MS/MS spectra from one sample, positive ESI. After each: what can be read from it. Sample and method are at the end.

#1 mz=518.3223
86.0968 = 7 C5H12N+, 104.1076 = 30 C5H14NO+, 105.1113 = 3, 146.9826 = 20 C2H5NaO4P+, 184.0743 = 28, 313.2745 = 16 C19H37O3+, 314.2762 = 4, 415.2217 = 3 C19H37NaO6P+, 459.2490 = 100 C21H41NaO7P+, 460.2531 = 25, 461.2535 = 4, 478.3353 = 3, 518.3210 = 15 C24H50NNaO7P+ (precursor)
ID: [M+Na]+ of C24H50NO7P. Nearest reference: LPC 16:0; the fit is partial. The spectrum gives chain length, not branching or attachment site. (lysophosphatidylcholine). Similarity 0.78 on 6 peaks. Retention 6.5 min.

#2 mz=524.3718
86.0969 = 5 C5H12N+, 104.1075 = 25 C5H14NO+, 125.0005 = 5 C2H6O4P+, 184.0741 = 100 C5H15NO4P+, 185.0777 = 6, 258.1105 = 3, 341.3064 = 8 C21H41O3+, 506.3600 = 4 C26H53NO6P+, 524.3723 = 22 C26H55NO7P+ (precursor)
ID: [M+H]+ of LPC 18:0, C26H54NO7P (rule-based lipid annotation). Retention 7.1 min.

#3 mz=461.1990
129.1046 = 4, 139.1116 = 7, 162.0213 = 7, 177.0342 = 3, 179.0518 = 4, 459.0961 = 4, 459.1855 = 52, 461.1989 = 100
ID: Unknown. Retention 3.1 min.

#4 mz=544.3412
86.0967 = 10 C5H12N+, 104.1067 = 8 C5H14NO+, 184.0744 = 100 C5H15NO4P+, 185.0778 = 12, 195.0020 = 7, 361.2773 = 11, 362.2837 = 7, 483.2474 = 28, 485.2062 = 15, 487.2191 = 6, 505.2349 = 28, 506.2409 = 7, 542.3123 = 6, 544.3488 = 9
ID: Level 3: LPC 20:4 | C28H50NO7P | [M+H]+. Retention 6.2 min.

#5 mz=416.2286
81.0708 = 6 C6H9+, 102.0906 = 6 C5H12NO+, 115.0389 = 10 C5H7O3+, 123.1178 = 24 C9H15+, 145.0495 = 31 C6H9O4+, 159.0656 = 18 C7H11O4+, 162.0748 = 5, 202.1084 = 100 C9H16NO4+, 203.1120 = 16, 216.1233 = 51 C10H18NO4+, 217.1259 = 9, 228.1233 = 6 C11H18NO4+, 242.1361 = 5, 416.2292 = 15 C20H34NO8+ (precursor)
ID: Ion C20H34NO8+, likely [M+H]+ of C20H33NO8; structure open. Confidence 0.94. Retention 2.9 min.

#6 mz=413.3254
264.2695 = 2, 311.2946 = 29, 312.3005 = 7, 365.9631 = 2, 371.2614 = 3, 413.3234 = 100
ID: No confident match or formula. Retention 8.0 min.

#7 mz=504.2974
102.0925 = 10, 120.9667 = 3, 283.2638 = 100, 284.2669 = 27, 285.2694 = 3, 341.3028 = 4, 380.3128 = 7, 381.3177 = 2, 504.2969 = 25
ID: Unknown. Retention 6.9 min.

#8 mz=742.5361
95.0864 = 8 C7H11+, 120.9677 = 10, 123.1187 = 6, 164.0098 = 14, 184.0744 = 51 C5H15NO4P+, 265.2533 = 8 C18H33O+, 313.2736 = 14 C19H37O3+, 463.2154 = 9, 599.5045 = 28 C39H67O4+, 600.5074 = 18, 601.5210 = 100 C39H69O4+, 602.5234 = 52, 703.4656 = 20, 704.4749 = 10
ID: Composition C41H77NO8P+; not identified further. Confidence 0.99. Retention 8.3 min.

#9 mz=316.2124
81.0705 = 12 C6H9+, 84.0824 = 17, 95.0887 = 4, 102.0919 = 100 C5H12NO+, 103.0952 = 4, 115.0393 = 13 C5H7O3+, 123.1174 = 28 C9H15+, 128.1057 = 7, 149.0602 = 9 C9H9O2+, 316.2126 = 28 C16H30NO5+ (precursor)
ID: Ion C16H30NO5+, likely [M+H]+ of C16H29NO5; structure open. Likely class: Fatty Acyls. Confidence 0.90. Retention 2.3 min.
Possible structures for C16H29NO5 [M+H]+ (probability): COC(=O)CCC(=O)OCCN1C(C)(C)CC(O)CC1(C)C: 11%; CC1(C)CC(OC(=O)CCCC(=O)O)CC(C)(C)N1CCO (in silico): 3%; COC(=O)CCC(=O)OC1CC(C)(C)N(CCO)C(C)(C)C1 (in silico): 3%; not listed: 83%

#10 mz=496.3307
114.0907 = 5 C6H12NO+, 132.1027 = 67 C6H14NO2+, 150.1139 = 50 C6H16NO3+, 152.1227 = 5, 212.0602 = 84 C6H14NO5S+, 213.0625 = 19, 230.0699 = 100 C6H16NO6S+, 231.0694 = 7 C10H15O4S+, 311.2947 = 46 C20H39O2+, 312.2950 = 6, 416.3789 = 14, 496.3317 = 7 C24H50NO7S+ (precursor)
ID: Ion C24H50NO7S+, likely [M+H]+ of C24H49NO7S; structure open. Confidence 0.93. Retention 7.6 min.
Possible structures for C24H49NO7S [M+H]+ (probability): CCCCCCCCCCCCCCCCCC(=O)OCCN(CCO)CCOS(=O)(=O)O (in silico): 21%; not listed: 79%

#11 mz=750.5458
146.9820 = 12, 184.0746 = 100 C5H15NO4P+, 279.2692 = 9 C19H35O+, 361.2747 = 55 C23H37O3+, 362.2782 = 11, 364.2604 = 11 C18H39NO4P+, 385.2756 = 50, 386.2756 = 15, 390.2756 = 12 C24H38O4+•, 569.4487 = 8, 609.5256 = 17 C41H69O3+, 610.5260 = 12, 704.4665 = 8, 747.5154 = 14
ID: Composition C43H77NO7P+; not identified further. Likely class: Glycerophospholipids. Confidence 0.99. Retention 8.2 min.

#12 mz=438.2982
98.9874 = 3, 155.0119 = 9 C3H8O5P+, 266.2853 = 100 C18H36N+, 267.2897 = 20, 268.2917 = 2, 284.2948 = 24 C18H38NO+, 285.2978 = 6, 364.2639 = 7, 420.2922 = 5, 438.2975 = 10 C21H45NO6P+ (precursor)
ID: C21H44NO6P, [M+H]+: LPE O-16:1 or an isomer (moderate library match). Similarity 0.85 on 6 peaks. Retention 6.5 min.

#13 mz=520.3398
86.0977 = 4 C5H12N+, 104.1075 = 21 C5H14NO+, 125.0006 = 6 C2H6O4P+, 184.0738 = 100 C5H15NO4P+, 185.0773 = 6, 258.1118 = 4, 337.2756 = 5 C21H37O3+, 481.2323 = 9, 502.3296 = 5 C26H49NO6P+, 520.3404 = 21 C26H51NO7P+ (precursor)
ID: [M+H]+ of LPC 18:2, C26H50NO7P (rule-based lipid annotation). Retention 6.2 min.

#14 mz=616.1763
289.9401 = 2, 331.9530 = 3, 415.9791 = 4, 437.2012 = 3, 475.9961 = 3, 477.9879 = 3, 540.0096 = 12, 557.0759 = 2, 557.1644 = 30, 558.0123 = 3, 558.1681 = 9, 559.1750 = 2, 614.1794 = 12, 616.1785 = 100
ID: No annotation. Retention 5.8 min.

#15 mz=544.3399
86.0974 = 6 C5H12N+, 104.1073 = 24 C5H14NO+, 125.0009 = 8 C2H6O4P+, 184.0739 = 100 C5H15NO4P+, 185.0759 = 6, 258.1130 = 3, 483.2507 = 6, 526.3271 = 4, 542.3207 = 2, 544.3405 = 17 C28H51NO7P+ (precursor)
ID: Fragments are those of a lysophosphatidylcholine. Mass fits LPC 20:4, C28H50NO7P, as [M+H]+. Retention 6.3 min.

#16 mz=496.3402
86.0972 = 6 C5H12N+, 104.1077 = 24 C5H14NO+, 125.0004 = 7 C2H6O4P+, 184.0741 = 100 C5H15NO4P+, 185.0775 = 6, 258.1104 = 3, 313.2751 = 5 C19H37O3+, 478.3304 = 4 C24H49NO6P+, 496.3410 = 17 C24H51NO7P+ (precursor)
ID: [M+H]+ of LPC 16:0, C24H50NO7P (rule-based lipid annotation). Branching and the place of the chain on the backbone are not determined. Retention 6.5 min.

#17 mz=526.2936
91.0555 = 11 C7H7+, 95.0872 = 11, 105.0720 = 10, 107.0866 = 9 C8H11+, 119.0870 = 12 C9H11+, 131.0871 = 11 C10H11+, 133.1009 = 10 C10H13+, 157.1008 = 8 C12H13+, 164.0086 = 19, 195.0019 = 10, 361.2710 = 15, 385.2754 = 100 C25H37O3+, 386.2810 = 24, 481.2327 = 26
ID: Composition C27H45NO7P+; not identified further. Likely class: Glycerophospholipids. Confidence 1.00. Retention 6.1 min.

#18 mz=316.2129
81.0703 = 7 C6H9+, 84.0809 = 4, 95.0861 = 6 C7H11+, 102.0920 = 100 C5H12NO+, 103.0951 = 11, 105.0313 = 3, 115.0396 = 13 C5H7O3+, 123.1172 = 31 C9H15+, 128.1074 = 8 C7H14NO+, 129.1062 = 3, 149.0595 = 6 C9H9O2+, 150.0621 = 3, 184.1700 = 4, 316.2129 = 19 C16H30NO5+ (precursor)
ID: Ion C16H30NO5+, likely [M+H]+ of C16H29NO5; structure open. Likely class: Fatty Acyls. Confidence 0.90. Retention 2.3 min.
Possible structures for C16H29NO5 [M+H]+ (probability): COC(=O)CCC(=O)OCCN1C(C)(C)CC(O)CC1(C)C: 11%; CC1(C)CC(OC(=O)CCCC(=O)O)CC(C)(C)N1CCO (in silico): 3%; COC(=O)CCC(=O)OC1CC(C)(C)N(CCO)C(C)(C)C1 (in silico): 3%; not listed: 83%

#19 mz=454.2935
98.9837 = 4 H4O4P+, 155.0093 = 2, 173.0233 = 3, 239.2413 = 3, 282.2796 = 19 C18H36NO+, 283.2853 = 4, 313.2744 = 100 C19H37O3+, 314.2778 = 21, 315.2812 = 3
ID: Lipid: LPE 16:0 (C21H44NO7P, [M+H]+). Retention 6.4 min.

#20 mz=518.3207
86.0971 = 9 C5H12N+, 104.1086 = 13, 146.9825 = 92 C2H5NaO4P+, 164.9933 = 5, 184.0744 = 33, 239.2462 = 4, 257.2469 = 7, 313.2743 = 100 C19H37O3+, 314.2784 = 23, 433.2325 = 4, 459.2505 = 56 C21H41NaO7P+, 460.2516 = 13, 518.3239 = 25 C24H50NNaO7P+ (precursor)
ID: Level 3: C24H50NO7P | [M+Na]+ | LPC 16:0 or isomer. Belongs to lysophosphatidylcholine. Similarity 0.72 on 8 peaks. Retention 6.3 min.

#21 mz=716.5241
86.0963 = 4 C5H12N+, 95.0865 = 8 C7H11+, 124.9982 = 3, 184.0743 = 100 C5H15NO4P+, 185.0762 = 5, 239.2404 = 4, 263.2401 = 3, 313.2709 = 3, 542.4943 = 10 C36H64NO2+, 575.5054 = 75 C37H67O4+, 576.5070 = 33, 577.5114 = 6, 666.4797 = 8, 667.4983 = 4
ID: Composition C39H75NO8P+; not identified further. Confidence 1.00. Retention 8.1 min.

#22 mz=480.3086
81.0713 = 4, 95.0859 = 3, 98.9821 = 3, 104.1074 = 6 C5H14NO+, 155.0116 = 7 C3H8O5P+, 184.0746 = 7 C5H15NO4P+, 247.2413 = 4, 265.2541 = 6 C18H33O+, 308.2950 = 17 C20H38NO+, 309.3012 = 3, 339.2909 = 100 C21H39O3+, 340.2941 = 30, 341.2957 = 5, 421.2074 = 4
ID: Composition C23H47NO7P+; not identified further. Likely class: Glycerophospholipids. Confidence 1.00. Retention 6.5 min.

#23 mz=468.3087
104.1078 = 24 C5H14NO+, 125.0015 = 11, 184.0743 = 100 C5H15NO4P+, 285.2426 = 6 C17H33O3+, 468.3100 = 10 C22H47NO7P+ (precursor)
ID: Composition C22H47NO7P+; not identified further. Likely class: Glycerophospholipids. Confidence 1.00. Retention 5.9 min.

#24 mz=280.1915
95.0854 = 4, 150.0917 = 9 C9H12NO+, 152.1078 = 8 C9H14NO+, 194.0821 = 6 C10H12NO3+, 195.0885 = 11 C10H13NO3+•, 224.1284 = 100 C12H18NO3+, 225.1344 = 17, 280.1930 = 47 C16H26NO3+ (precursor)
ID: Ion C16H26NO3+, likely [M+H]+ of C16H25NO3; structure open. Confidence 0.97. Retention 6.4 min.

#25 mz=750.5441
120.9675 = 9, 146.9839 = 11 C4H4O4P+, 164.0087 = 10, 184.0745 = 100 C5H15NO4P+, 279.2703 = 11 C19H35O+, 361.2732 = 35 C23H37O3+, 362.2759 = 9, 385.2756 = 45, 386.2799 = 10, 390.2727 = 9, 609.5233 = 17, 610.5325 = 7 C37H73NO3P+, 704.4662 = 13, 747.5128 = 11
ID: Composition C43H77NO7P+; not identified further. Likely class: Glycerophospholipids. Confidence 0.99. Retention 8.2 min.

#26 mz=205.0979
91.0551 = 11 C7H7+, 115.0558 = 14 C9H7+, 117.0683 = 16, 118.0654 = 90 C8H8N+ from *c1c[nH]c2ccccc12, 130.0656 = 20 C9H8N+ indolylmethyl (quinolinium), 132.0808 = 35 C9H10N+ from *Cc1c[nH]c2ccccc12, 142.0648 = 18 C10H8N+, 143.0732 = 44 C10H9N+•, 144.0809 = 55 C10H10N+, 146.0599 = 100 C9H8NO+, 159.0944 = 19, 170.0609 = 25 C11H8NO+, 174.9854 = 7, 188.0689 = 15
ID: Level 2: Tryptophan | C11H12N2O2 | [M+H]+ | c1ccc2c(CC(N)C(=O)O)c[nH]c2c1. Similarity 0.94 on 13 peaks. Retention 0.8 min.

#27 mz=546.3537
86.0978 = 4 C5H12N+, 104.1078 = 28 C5H14NO+, 146.9832 = 20 C2H5NaO4P+, 184.0746 = 6, 341.3039 = 18, 342.3069 = 6, 443.2523 = 5, 461.2625 = 9, 487.2799 = 100 C23H45NaO7P+, 488.2833 = 25, 489.2884 = 4, 546.3533 = 21 C26H54NNaO7P+ (precursor)
ID: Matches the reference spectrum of LPC 18:0: C26H54NO7P, ion [M+Na]+. Class: lysophosphatidylcholine. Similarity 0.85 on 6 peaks. Retention 7.0 min.

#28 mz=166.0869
77.0394 = 4, 79.0551 = 5 C6H7+ from *c1ccccc1, 84.9604 = 5, 91.0555 = 5 C7H7+ benzyl/tropylium, 93.0697 = 5 C7H9+ from *Cc1ccccc1, 95.0489 = 4 C6H7O+, 103.0547 = 67 C8H7+, 104.0591 = 4, 105.0456 = 10, 119.0723 = 3, 120.0814 = 100 C8H10N+ phenylalanine immonium, 121.0839 = 7
ID: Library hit: Phenylalanine; C9H11NO2; [M+H]+; NC(Cc1ccccc1)C(=O)O. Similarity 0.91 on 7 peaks. Retention 0.5 min.

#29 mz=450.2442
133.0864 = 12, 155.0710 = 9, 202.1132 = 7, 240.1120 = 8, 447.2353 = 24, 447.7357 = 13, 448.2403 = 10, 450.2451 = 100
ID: No confident match or formula. Retention 3.8 min.

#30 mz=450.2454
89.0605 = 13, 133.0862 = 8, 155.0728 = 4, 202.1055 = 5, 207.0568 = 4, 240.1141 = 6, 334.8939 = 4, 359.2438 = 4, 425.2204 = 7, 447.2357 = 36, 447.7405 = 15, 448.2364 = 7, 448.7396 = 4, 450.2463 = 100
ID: Not annotated. Retention 3.7 min.

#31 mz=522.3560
86.0968 = 5 C5H12N+, 104.1075 = 21 C5H14NO+, 125.0006 = 6 C2H6O4P+, 184.0743 = 100 C5H15NO4P+, 185.0776 = 6, 258.1104 = 3, 339.2894 = 7 C21H39O3+, 504.3444 = 4 C26H51NO6P+, 522.3571 = 21 C26H53NO7P+ (precursor)
ID: [M+H]+ of LPC 18:1, C26H52NO7P (rule-based lipid annotation). Retention 6.6 min.

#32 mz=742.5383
81.0722 = 7, 164.0095 = 14, 184.0739 = 58 C5H15NO4P+, 265.2538 = 6 C18H33O+, 313.2717 = 12, 337.2748 = 6 C21H37O3+, 599.5005 = 40, 600.5076 = 17, 601.5190 = 100 C39H69O4+, 602.5232 = 47, 603.5295 = 7, 605.4962 = 10, 703.4704 = 20, 704.4693 = 8
ID: Composition C41H77NO8P+; not identified further. Confidence 0.99. Retention 8.3 min.

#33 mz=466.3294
84.0837 = 3, 98.9840 = 3, 133.0878 = 2, 155.0119 = 8 C3H8O5P+, 184.0750 = 2, 294.3176 = 100 C20H40N+, 295.3164 = 23, 312.3258 = 25 C20H42NO+, 313.3287 = 7, 387.2235 = 6, 392.2973 = 5, 448.3208 = 6 C23H47NO5P+, 463.2986 = 2, 466.3301 = 15 C23H49NO6P+ (precursor)
ID: Ion C23H49NO6P+, likely [M+H]+ of C23H48NO6P; structure open. Confidence 0.98. Retention 7.2 min.
Possible structures for C23H48NO6P [M+H]+ (probability): CCCCCCCCC=CCCCCCCCCNCCOP(=O)(O)OCC(O)CO (in silico): 9%; not listed: 91%

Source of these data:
Organism or sample type: Mus musculus
Mass spectrometer: impact
Preparation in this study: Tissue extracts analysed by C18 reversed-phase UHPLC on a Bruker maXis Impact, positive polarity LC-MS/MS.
Sample: treatment: Trichomonas colonization; material: uterus; method: C18 RP-UHPLC positive maXis Impact
MassIVE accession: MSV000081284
